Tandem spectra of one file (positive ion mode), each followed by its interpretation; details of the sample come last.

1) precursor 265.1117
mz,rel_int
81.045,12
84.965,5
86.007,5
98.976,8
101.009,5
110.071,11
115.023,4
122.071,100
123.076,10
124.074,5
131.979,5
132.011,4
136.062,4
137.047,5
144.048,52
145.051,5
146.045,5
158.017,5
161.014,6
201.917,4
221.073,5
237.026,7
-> Composition C12H17N4OS+; not identified further. Likely class: Diazines. Estimated probability 0.99. RT 22 s.
Fragment ions: 221.073 = C11H13N2OS+ (CH4N2 lost); 144.048 = C6H10NOS+ (C6H7N3 lost); 122.071 = C6H8N3+ (C6H9NOS lost); 110.071 = C5H8N3+ (C7H9NOS lost); 86.007 = C3H4NS+ (C9H13N3O lost); 81.045 = C4H5N2+ (C8H12N2OS lost)

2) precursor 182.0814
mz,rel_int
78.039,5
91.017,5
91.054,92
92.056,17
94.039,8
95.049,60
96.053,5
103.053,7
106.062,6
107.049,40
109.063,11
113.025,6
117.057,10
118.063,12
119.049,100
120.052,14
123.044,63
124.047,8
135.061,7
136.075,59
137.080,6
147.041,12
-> [M+H]+ of C9H11NO3. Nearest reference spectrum Tyrosine, NC(Cc1ccc(O)cc1)C(=O)O; the fit is partial, so an isomer is as likely. Compound class: Organic acids and derivatives / Carboxylic acids and derivatives. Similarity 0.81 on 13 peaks. RT 23 s.
Fragment ions: 136.075 = C8H10NO+ (CH2O2 lost); 123.044 = C7H7O2+ (C2H5NO lost); 119.049 = C8H7O+ (CH5NO2 lost); 107.049 = C7H7O+ (C2H5NO2 lost); 103.053 = C8H7+ (CH5NO3 lost); 95.049 = C6H7O+ (C3H5NO2 lost); 91.054 = C7H7+ (C2H5NO3 lost)

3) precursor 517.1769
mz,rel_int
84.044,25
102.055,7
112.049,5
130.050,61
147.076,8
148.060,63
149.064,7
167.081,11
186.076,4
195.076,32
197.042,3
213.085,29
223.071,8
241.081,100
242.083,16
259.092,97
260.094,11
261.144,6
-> Composition C20H29N4O12+; not identified further. Estimated probability 0.92. RT 27 s.
Fragment ions: 261.144 = C11H21N2O5+; 259.092 = C10H15N2O6+; 241.081 = C10H13N2O5+; 223.071 = C10H11N2O4+; 213.085 = C9H13N2O4+; 195.076 = C9H11N2O3+; 167.081 = C8H11N2O2+; 148.060 = C5H10NO4+; 147.076 = C5H11N2O3+; 130.050 = C5H8NO3+; 112.049 = C4H6N3O+; 102.055 = C4H8NO2+; 84.044 = C4H6NO+

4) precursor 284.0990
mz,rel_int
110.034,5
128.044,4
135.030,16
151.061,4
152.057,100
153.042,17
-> Ion C10H14N5O5+, likely [M+H]+ of C10H13N5O5; structure open. Estimated probability 0.99. RT 31 s.
Fragment ions: 152.057 = C5H6N5O+ (C5H8O4 lost); 110.034 = C4H4N3O+ (C6H10N2O4 lost)
Ranked candidates for C10H13N5O5 [M+H]+: Guanosine, Nc1nc2c(ncn2C2OC(CO)C(O)C2O)c(=O)[nH]1 0.43; none of these 0.57

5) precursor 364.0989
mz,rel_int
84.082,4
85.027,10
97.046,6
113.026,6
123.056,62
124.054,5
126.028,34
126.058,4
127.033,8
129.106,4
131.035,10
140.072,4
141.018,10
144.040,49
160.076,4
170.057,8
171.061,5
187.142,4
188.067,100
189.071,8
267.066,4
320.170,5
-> Ion C12H18N3O10+, likely [M+H]+ of C12H17N3O10; structure open. Likely class: Organooxygen compounds. Estimated probability 0.93. RT 35 s.
Fragment ions: 188.067 = C6H10N3O4+ (C6H8O6 lost); 171.061 = C3H11N2O6+ (C9H7NO4 lost); 144.040 = C4H6N3O3+; 141.018 = C6H5O4+; 131.035 = C5H7O4+; 126.028 = C4H4N3O2+; 123.056 = C6H7N2O+
Ranked candidates for C12H17N3O10 [M+H]+: O=C(O)C1OC(OCCn2c([N+](=O)[O-])cnc2CO)C(O)C(O)C1O 0.48; O=C(O)C1OC(OCc2ncc([N+](=O)[O-])n2CCO)C(O)C(O)C1O (in silico) 0.08; none of these 0.44

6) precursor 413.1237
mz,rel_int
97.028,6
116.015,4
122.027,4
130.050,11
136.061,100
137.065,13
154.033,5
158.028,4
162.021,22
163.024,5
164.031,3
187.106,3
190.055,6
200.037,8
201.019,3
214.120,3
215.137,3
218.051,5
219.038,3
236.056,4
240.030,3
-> Ion C15H21N6O6S+, likely [M+H]+ of C15H20N6O6S; structure open. Likely class: 5'-deoxyribonucleosides. Estimated probability 0.93. RT 44 s.
Fragment ions: 200.037 = C8H10NO3S+; 162.021 = C5H8NO3S+; 154.033 = C3H8NO6+; 130.050 = C5H8NO3+; 122.027 = C3H8NO2S+; 116.015 = C4H6NOS+; 97.028 = C5H5O2+
Ranked candidates for C15H20N6O6S [M+H]+: CC(=O)NC(CSCC1OC(n2cnc3c(N)ncnc32)C(O)C1O)C(=O)O (in silico) 0.22; none of these 0.78

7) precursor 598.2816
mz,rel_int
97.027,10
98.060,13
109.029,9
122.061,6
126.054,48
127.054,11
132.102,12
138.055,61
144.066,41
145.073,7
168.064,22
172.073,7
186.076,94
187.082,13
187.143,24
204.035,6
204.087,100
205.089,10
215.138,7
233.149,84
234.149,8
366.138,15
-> Ion C24H44N3O14+, likely [M+H]+ of C24H43N3O14; structure open. Likely class: Organooxygen compounds. Estimated probability 0.96. RT 47 s.
Fragment ions: 366.138 = C14H24NO10+; 234.149 = C14H20NO2+; 233.149 = C10H21N2O4+; 215.138 = C10H19N2O3+; 204.087 = C8H14NO5+; 204.035 = C3H10NO9+; 187.143 = C9H19N2O2+; 186.076 = C8H12NO4+; 168.064 = C8H10NO3+; 144.066 = C6H10NO3+; 138.055 = C7H8NO2+; 132.102 = C6H14NO2+; 127.054 = C10H7+; 126.054 = C6H8NO2+; 122.061 = C7H8NO+; 109.029 = C6H5O2+; 98.060 = C5H8NO+
Ranked candidates for C24H43N3O14 [M+H]+: CCC(C)C(NC(=O)C(N)C(C)OC1OC(CO)C(O)C(OC2OC(CO)C(O)C(O)C2O)C1NC(C)=O)C(=O)O (in silico) 0.08; CC(=O)NC1C(OC(C)C(N)C(=O)NC(CC(C)C)C(=O)O)OC(CO)C(O)C1OC1OC(CO)C(O)C(O)C1O (in silico) 0.04; none of these 0.88

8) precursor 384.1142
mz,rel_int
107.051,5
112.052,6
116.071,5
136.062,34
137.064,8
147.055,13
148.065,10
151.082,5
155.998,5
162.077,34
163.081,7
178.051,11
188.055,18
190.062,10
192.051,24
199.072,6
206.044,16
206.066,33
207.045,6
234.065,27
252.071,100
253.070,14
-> Formula C14H17N5O8, ion [M+H]+. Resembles S-N6-succinyladenosine (O=C(O)CC(Nc1ncnc2c1ncn2C1OC(CO)C(O)C1O)C(=O)O) but not peak for peak; possibly an isomer. Compound class: Purine nucleosides. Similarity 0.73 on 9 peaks. RT 59 s.
Fragment ions: 252.071 = C9H10N5O4+ (C5H8O4 lost); 136.062 = C5H6N5+

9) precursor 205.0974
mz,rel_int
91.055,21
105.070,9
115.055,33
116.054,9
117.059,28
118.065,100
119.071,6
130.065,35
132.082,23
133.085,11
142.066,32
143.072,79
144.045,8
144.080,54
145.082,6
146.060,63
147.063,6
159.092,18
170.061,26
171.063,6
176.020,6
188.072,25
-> Neutral formula C11H12N2O2 ([M+H]+); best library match Tryptophan, SMILES NC(Cc1c[nH]c2ccccc12)C(=O)O. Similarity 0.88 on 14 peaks. RT 62 s.
Fragment ions: 170.061 = C11H8NO+ (H2O + NH3 lost); 159.092 = C10H11N2+ tryptophan immonium; 146.060 = C9H8NO+ (C2H5NO lost); 144.080 = C10H10N+ (CH3NO2 lost); 142.066 = C10H8N+ (CH5NO2 lost); 132.082 = C9H10N+ (piece *Cc1c[nH]c2ccccc12); 130.065 = C9H8N+ indolylmethyl (quinolinium); 118.065 = C8H8N+ (piece *c1c[nH]c2ccccc12); 115.055 = C9H7+ (C2H6N2O2 lost); 91.055 = C7H7+ (C4H6N2O2 lost)

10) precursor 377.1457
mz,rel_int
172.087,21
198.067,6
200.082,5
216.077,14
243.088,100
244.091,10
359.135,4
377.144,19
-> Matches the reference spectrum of Riboflavin. Formula C17H20N4O6, ion [M+H]+, structure Cc1cc2nc3c(=O)[nH]c(=O)nc-3n(CC(O)C(O)C(O)CO)c2cc1C. (Organoheterocyclic compounds > Pteridines and derivatives). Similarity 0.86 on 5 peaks. RT 111 s.
Fragment ions: 377.144 = C17H21N4O6+ precursor; 359.135 = C17H19N4O5+ (H2O lost); 200.082 = C11H10N3O+ (C6H11NO5 lost); 198.067 = C11H8N3O+ (C6H13NO5 lost); 172.087 = C10H10N3+

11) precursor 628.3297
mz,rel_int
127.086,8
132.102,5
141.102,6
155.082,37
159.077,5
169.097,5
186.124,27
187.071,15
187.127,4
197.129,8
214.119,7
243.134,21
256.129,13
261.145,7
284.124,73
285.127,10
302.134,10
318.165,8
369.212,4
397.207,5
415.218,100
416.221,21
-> Ion C27H46N7O10+, likely [M+H]+ of C27H45N7O10; structure open. Estimated probability 0.99. RT 113 s.
Fragment ions: 214.119 = C9H16N3O3+; 197.129 = C10H17N2O2+; 186.124 = C8H16N3O2+; 169.097 = C8H13N2O2+; 159.077 = C6H11N2O3+; 155.082 = C7H11N2O2+; 141.102 = C7H13N2O+; 132.102 = C6H14NO2+; 127.086 = C6H11N2O+
Ranked candidates for C27H45N7O10 [M+H]+: CCC(C)C(NC(=O)C(CCC(=O)O)NC(=O)CNC(=O)C1CCCN1C(=O)C(NC(=O)C(N)CC(N)=O)C(C)C)C(=O)O (in silico) 0.08; CC(C)CC(NC(=O)C(CCC(=O)O)NC(=O)CNC(=O)C1CCCN1C(=O)C(NC(=O)C(N)CC(N)=O)C(C)C)C(=O)O (in silico) 0.03; none of these 0.89

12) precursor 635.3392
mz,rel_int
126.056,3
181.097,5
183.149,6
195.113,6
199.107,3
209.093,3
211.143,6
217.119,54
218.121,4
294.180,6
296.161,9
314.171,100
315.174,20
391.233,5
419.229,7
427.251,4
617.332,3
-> Ion C30H47N6O9+, likely [M+H]+ of C30H46N6O9; structure open. Estimated probability 0.93. RT 114 s.
Fragment ions: 314.171 = C14H24N3O5+; 296.161 = C14H22N3O4+; 294.180 = C15H24N3O3+; 211.143 = C11H19N2O2+; 195.113 = C10H15N2O2+; 183.149 = C10H19N2O+; 181.097 = C9H13N2O2+
Ranked candidates for C30H46N6O9 [M+H]+: CC(C)CC(NC(=O)C1CCCN1C(=O)C1CCC(=O)N1)C(=O)N1CCCC1C(=O)N1CCCC1C(=O)NC(C(=O)O)C(C)O (in silico) 0.13; CCC(C)C(NC(=O)C1CCCN1C(=O)C1CCC(=O)N1)C(=O)N1CCCC1C(=O)N1CCCC1C(=O)NC(C(=O)O)C(C)O (in silico) 0.03; none of these 0.84

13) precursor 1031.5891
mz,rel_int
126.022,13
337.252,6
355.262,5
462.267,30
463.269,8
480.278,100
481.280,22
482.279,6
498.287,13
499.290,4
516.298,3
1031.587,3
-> Composition C52H91N2O14S2+; not identified further. Likely class: Steroids and steroid derivatives. Estimated probability 1.00. RT 127 s.
Fragment ions: 1031.587 = C52H91N2O14S2+ precursor; 355.262 = C24H35O2+; 126.022 = C2H8NO3S+

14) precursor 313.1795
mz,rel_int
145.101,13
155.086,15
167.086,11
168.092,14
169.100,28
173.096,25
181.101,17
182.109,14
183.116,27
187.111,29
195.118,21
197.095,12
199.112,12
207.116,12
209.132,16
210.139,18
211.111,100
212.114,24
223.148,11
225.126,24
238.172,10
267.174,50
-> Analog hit: 9-hydroxy-1,4a-dimethyl-7-propan-2-yl-2,3,4,9,10,10a-hexahydrophenanthrene-1-carboxylic acid | CC(C)c1ccc2c(c1)C(O)CC1C(C)(C(=O)O)CCCC21C | [M+H-H2O]+ | delta +13.9793 | +O -H2. Ion formula C20H25O3+. The scaffold is a hypothesis. RT 133 s.
Fragment ions: 267.174 = C19H23O+ (CH2O2 lost); 225.126 = C16H17O+ (C4H8O2 lost); 223.148 = C17H19+ (C3H6O3 lost); 211.111 = C15H15O+ (C5H10O2 lost); 209.132 = C16H17+ (C4H8O3 lost); 199.112 = C14H15O+ (C6H10O2 lost); 197.095 = C14H13O+ (C6H12O2 lost); 195.118 = C15H15+ (C5H10O3 lost); 187.111 = C13H15O+ (C7H10O2 lost); 183.116 = C14H15+ (C6H10O3 lost); 181.101 = C14H13+ (C6H12O3 lost); 173.096 = C12H13O+ (C8H12O2 lost); 169.100 = C13H13+ (C7H12O3 lost); 167.086 = C13H11+ (C7H14O3 lost); 155.086 = C12H11+ (C8H14O3 lost); 145.101 = C11H13+ (C9H12O3 lost)

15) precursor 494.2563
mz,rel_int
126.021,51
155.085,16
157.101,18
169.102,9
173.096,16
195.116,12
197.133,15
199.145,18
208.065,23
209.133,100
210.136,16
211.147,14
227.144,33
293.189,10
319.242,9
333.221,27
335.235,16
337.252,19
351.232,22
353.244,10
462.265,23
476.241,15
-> Formula only (level 4): ion C26H40NO6S+; adduct uncertain. RT 134 s.
Fragment ions: 353.244 = C24H33O2+ (C2H7NO4S lost); 337.252 = C24H33O+ (C2H7NO5S lost); 335.235 = C24H31O+ (C2H9NO5S lost); 293.189 = C21H25O+; 211.147 = C16H19+; 209.133 = C16H17+; 197.133 = C15H17+; 195.116 = C15H15+; 173.096 = C12H13O+; 169.102 = C13H13+; 157.101 = C12H13+; 155.085 = C12H11+; 126.021 = C2H8NO3S+

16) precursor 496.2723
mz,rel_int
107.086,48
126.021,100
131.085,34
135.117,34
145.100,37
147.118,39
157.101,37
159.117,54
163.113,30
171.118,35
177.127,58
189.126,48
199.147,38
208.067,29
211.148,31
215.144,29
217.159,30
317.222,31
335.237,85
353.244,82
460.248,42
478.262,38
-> Ion C26H42NO6S+, likely [M+H]+ of C26H41NO6S; structure open. Likely class: Steroids and steroid derivatives. Estimated probability 0.82. RT 138 s.
Fragment ions: 478.262 = C26H40NO5S+ (H2O lost); 460.248 = C26H38NO4S+ (2 H2O lost); 353.244 = C24H33O2+ (C2H9NO4S lost); 217.159 = C15H21O+; 211.148 = C16H19+; 199.147 = C15H19+; 189.126 = C13H17O+; 177.127 = C12H17O+; 171.118 = C10H19S+; 163.113 = C11H15O+; 159.117 = C12H15+; 157.101 = C12H13+; 145.100 = C11H13+; 135.117 = C10H15+; 131.085 = C10H11+; 126.021 = C2H8NO3S+; 107.086 = C8H11+
Ranked candidates for C26H41NO6S [M+H]+: CC(CCC(=O)NCCS(=O)(=O)O)C1CCC2C3C(O)CC4=CC(=O)CCC4(C)C3CCC12C 0.16; CC(CCC(=O)NCCS(=O)(=O)O)C1CCC2C3CCC4CC(=O)CCC4(C)C3=CC(O)C12C (in silico) 0.04; none of these 0.80

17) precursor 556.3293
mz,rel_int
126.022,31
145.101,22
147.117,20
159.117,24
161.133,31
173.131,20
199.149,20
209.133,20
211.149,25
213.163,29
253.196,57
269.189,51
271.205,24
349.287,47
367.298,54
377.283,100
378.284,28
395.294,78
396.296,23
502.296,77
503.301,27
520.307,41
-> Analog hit: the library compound | CC(C=CC(=O)NCCS(=O)(=O)O)C1CCC2C3C(O)C(O)C4CC(O)CCC4(C)C3CCC12C | [M+H]+ | delta +42.0470 | +C3H6. Formula C29H49NO7S, [M+H]+. The formula is firmer than the structure. RT 140 s.
Fragment ions: 520.307 = C29H46NO5S+ (2 H2O lost); 502.296 = C29H44NO4S+ (3 H2O lost); 367.298 = C26H39O+ (C3H11NO6S lost); 349.287 = C26H37+; 271.205 = C19H27O+; 269.189 = C19H25O+; 213.163 = C16H21+; 211.149 = C16H19+; 209.133 = C16H17+; 199.149 = C15H19+; 173.131 = C13H17+; 161.133 = C12H17+; 159.117 = C12H15+; 147.117 = C11H15+; 145.101 = C11H13+; 126.022 = C2H8NO3S+

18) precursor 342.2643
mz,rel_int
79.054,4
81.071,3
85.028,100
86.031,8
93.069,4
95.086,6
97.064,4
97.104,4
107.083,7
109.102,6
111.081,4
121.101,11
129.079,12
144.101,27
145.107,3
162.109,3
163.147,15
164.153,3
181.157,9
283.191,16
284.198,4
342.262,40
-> Lipid: CAR 12:1 (C19H35NO4, [M+H]+). The chain is known only by its carbons and double bonds. RT 159 s.
Fragment ions: 342.262 = C19H36NO4+ precursor; 283.191 = C16H27O4+ (C3H9N lost); 181.157 = C12H21O+ (C7H15NO3 lost); 163.147 = C12H19+ (C7H17NO4 lost); 144.101 = C7H14NO2+ (C12H22O2 lost); 121.101 = C9H13+; 109.102 = C8H13+; 97.064 = C6H9O+; 95.086 = C7H11+; 93.069 = C7H9+; 85.028 = C4H5O2+; 79.054 = C6H7+

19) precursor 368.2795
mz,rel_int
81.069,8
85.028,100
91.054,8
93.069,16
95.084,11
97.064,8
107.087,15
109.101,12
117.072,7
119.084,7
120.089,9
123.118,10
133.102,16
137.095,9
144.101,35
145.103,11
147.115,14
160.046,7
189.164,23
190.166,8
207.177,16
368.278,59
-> Level 3: CAR 14:2 | C21H37NO4 | [M+H]+. RT 170 s.
Fragment ions: 368.278 = C21H38NO4+ precursor; 189.164 = C14H21+ (C7H17NO4 lost); 147.115 = C11H15+; 144.101 = C7H14NO2+; 137.095 = C9H13O+; 133.102 = C10H13+; 123.118 = C9H15+; 119.084 = C9H11+; 109.101 = C8H13+; 107.087 = C8H11+; 97.064 = C6H9O+; 95.084 = C7H11+; 93.069 = C7H9+; 91.054 = C7H7+; 85.028 = C4H5O2+; 81.069 = C6H9+

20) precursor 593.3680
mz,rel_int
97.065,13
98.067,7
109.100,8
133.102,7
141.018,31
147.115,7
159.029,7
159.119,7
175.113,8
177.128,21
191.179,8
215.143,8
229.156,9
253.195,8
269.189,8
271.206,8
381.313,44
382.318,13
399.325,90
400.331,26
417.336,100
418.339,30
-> Ion C33H53O9+, likely [M+H]+ of C33H52O9; structure open. Likely class: Steroids and steroid derivatives. Estimated probability 0.97. RT 173 s.
Fragment ions: 417.336 = C27H45O3+ (C6H8O6 lost); 399.325 = C27H43O2+ (C6H10O7 lost); 381.313 = C27H41O+; 271.206 = C19H27O+; 269.189 = C19H25O+; 253.195 = C19H25+; 229.156 = C16H21O+; 215.143 = C15H19O+; 191.179 = C14H23+; 177.128 = C12H17O+; 159.029 = C6H7O5+; 147.115 = C11H15+; 141.018 = C6H5O4+; 133.102 = C10H13+; 109.100 = C8H13+; 97.065 = C6H9O+

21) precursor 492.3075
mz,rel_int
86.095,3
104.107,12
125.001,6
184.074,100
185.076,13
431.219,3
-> [M+H]+ of LPC 16:2, C24H46NO7P (rule-based lipid annotation). Double-bond position and branching are not determined. RT 181 s.
Fragment ions: 125.001 = C2H6O4P+; 104.107 = C5H14NO+

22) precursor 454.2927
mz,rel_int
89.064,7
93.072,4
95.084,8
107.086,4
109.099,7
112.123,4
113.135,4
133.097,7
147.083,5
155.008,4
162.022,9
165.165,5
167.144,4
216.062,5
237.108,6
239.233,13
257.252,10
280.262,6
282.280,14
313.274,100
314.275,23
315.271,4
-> [M+H]+ of LPE 16:0, C21H44NO7P (rule-based lipid annotation). The spectrum gives chain length, not branching or attachment site. RT 207 s.
Fragment ions: 313.274 = C19H37O3+ (C2H8NO4P lost); 282.280 = C18H36NO+ (C3H9O6P lost); 280.262 = C18H34NO+ (C3H11O6P lost); 216.062 = C5H15NO6P+; 167.144 = C11H19O+; 165.165 = C12H21+; 95.084 = C7H11+

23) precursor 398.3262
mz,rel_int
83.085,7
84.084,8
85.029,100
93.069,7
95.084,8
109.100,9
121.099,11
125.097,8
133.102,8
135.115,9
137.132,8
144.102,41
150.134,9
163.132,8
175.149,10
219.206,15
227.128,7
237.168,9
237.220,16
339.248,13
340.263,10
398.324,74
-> CAR 16:1, C23H43NO4, [M+H]+; acylcarnitine by its class-specific fragments. The chain is known only by its carbons and double bonds. RT 209 s.
Fragment ions: 398.324 = C23H44NO4+ precursor; 237.220 = C16H29O+ (C7H15NO3 lost); 227.128 = C12H19O4+ (C11H25N lost); 175.149 = C13H19+; 163.132 = C8H19O3+; 144.102 = C7H14NO2+; 137.132 = C10H17+; 133.102 = C10H13+; 109.100 = C8H13+; 93.069 = C7H9+; 85.029 = C4H5O2+; 83.085 = C6H11+

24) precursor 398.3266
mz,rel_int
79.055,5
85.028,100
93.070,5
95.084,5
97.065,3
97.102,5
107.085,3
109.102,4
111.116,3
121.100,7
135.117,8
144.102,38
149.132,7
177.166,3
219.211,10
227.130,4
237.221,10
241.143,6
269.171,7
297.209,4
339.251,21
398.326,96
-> acylcarnitine; CAR 16:1; C23H43NO4; [M+H]+. Double-bond position and branching are not determined. RT 210 s.
Fragment ions: 398.326 = C23H44NO4+ precursor; 339.251 = C20H35O4+ (C3H9N lost); 241.143 = C13H21O4+ (C10H23N lost); 237.221 = C16H29O+ (C7H15NO3 lost); 219.211 = C16H27+ (C7H17NO4 lost); 149.132 = C11H17+; 144.102 = C7H14NO2+; 135.117 = C10H15+; 121.100 = C9H13+; 109.102 = C8H13+; 97.102 = C7H13+; 95.084 = C7H11+; 93.070 = C7H9+; 85.028 = C4H5O2+; 79.055 = C6H7+

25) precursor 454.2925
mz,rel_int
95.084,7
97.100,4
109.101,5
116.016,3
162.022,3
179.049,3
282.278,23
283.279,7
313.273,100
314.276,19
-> Fragments are those of a lysophosphatidylethanolamine. Mass fits LPE 16:0, C21H44NO7P, as [M+H]+. RT 212 s.
Fragment ions: 313.273 = C19H37O3+ (C2H8NO4P lost); 282.278 = C18H36NO+ (C3H9O6P lost); 109.101 = C8H13+

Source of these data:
Species: Mus musculus
Acquired on: impact
Study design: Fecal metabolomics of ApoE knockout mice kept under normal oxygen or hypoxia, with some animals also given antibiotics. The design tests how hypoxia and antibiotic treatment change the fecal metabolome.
Genotype: ApoE knockout
Material: feces
Data set: ApoE-Knockout Mice Hypoxia Antibiotics
